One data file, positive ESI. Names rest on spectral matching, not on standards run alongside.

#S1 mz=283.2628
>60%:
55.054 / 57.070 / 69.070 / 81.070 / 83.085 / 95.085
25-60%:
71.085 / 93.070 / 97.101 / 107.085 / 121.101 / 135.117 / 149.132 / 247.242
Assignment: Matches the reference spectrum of FA 18:1: C18H34O2, ion [M+H]+. The chain is known only by its carbons and double bonds. Observed at 1.7 min.
Annotated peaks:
  55.054 = C4H7+
  57.070 = C4H9+
  69.070 = C5H9+
  71.085 = C5H11+
  81.070 = C6H9+
  83.085 = C6H11+
  93.070 = C7H9+ (loss of C11H26O2)
  95.085 = C7H11+ (loss of C11H24O2)
  97.101 = C7H13+ (loss of C11H22O2)
  107.085 = C8H11+ (loss of C10H24O2)
  121.101 = C9H13+ (loss of C9H22O2)
  135.117 = C10H15+ (loss of C8H20O2)
  149.132 = C11H17+ (loss of C7H18O2)
  247.242 = C18H31+ (loss of 2 H2O)

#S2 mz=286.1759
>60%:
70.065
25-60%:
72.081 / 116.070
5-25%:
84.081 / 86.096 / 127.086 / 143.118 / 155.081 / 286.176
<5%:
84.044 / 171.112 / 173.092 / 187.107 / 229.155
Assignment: Ion C13H24N3O4+, likely [M+H]+ of C13H23N3O4; structure open. Estimated probability 0.98. Observed at 1.7 min.
Possible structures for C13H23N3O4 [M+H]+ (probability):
  0.16 Gly-Pro-Ile, CCC(C)C(NC(=O)C1CCCN1C(=O)CN)C(=O)O
  0.10 Gly-Pro-Leu, CC(C)CC(NC(=O)C1CCCN1C(=O)CN)C(=O)O
  0.74 other
Annotated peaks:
  70.065 = C4H8N+
  72.081 = C4H10N+
  84.081 = C5H10N+
  86.096 = C5H12N+
  116.070 = C5H10NO2+ (loss of C8H14N2O2)
  127.086 = C6H11N2O+ (loss of C7H13NO3)
  143.118 = C7H15N2O+ (loss of C6H9NO3)
  155.081 = C7H11N2O2+ (loss of C6H13NO2)
  229.155 = C11H21N2O3+ (loss of C2H3NO)
  286.176 = precursor

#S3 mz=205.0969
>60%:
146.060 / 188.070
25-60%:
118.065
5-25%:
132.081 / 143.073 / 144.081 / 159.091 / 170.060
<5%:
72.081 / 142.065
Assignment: Putatively Tryptophan (C11H12N2O2, [M+H]+): NC(Cc1c[nH]c2ccccc12)C(=O)O. Observed at 1.7 min.
Annotated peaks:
  118.065 = C8H8N+ (piece *c1c[nH]c2ccccc12)
  132.081 = C9H10N+ (piece *Cc1c[nH]c2ccccc12)
  142.065 = C10H8N+ (loss of CH5NO2)
  144.081 = C10H10N+ (loss of CH3NO2)
  146.060 = C9H8NO+ (loss of C2H5NO)
  159.091 = C10H11N2+ tryptophan immonium
  170.060 = C11H8NO+ (loss of H2O + NH3)
  188.070 = C11H10NO2+ (loss of NH3)

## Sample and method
Organism or sample type: Mus musculus
Acquired on: Q Exactive
Study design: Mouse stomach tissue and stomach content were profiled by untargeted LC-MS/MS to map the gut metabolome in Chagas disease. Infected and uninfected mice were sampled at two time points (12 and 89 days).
Material: stomach tissue
Time: 89 days
Method: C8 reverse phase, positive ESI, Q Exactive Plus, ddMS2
Stomach position: left
Health: Chagas disease (infected)
Study: Mice GIMap Stomach Positive
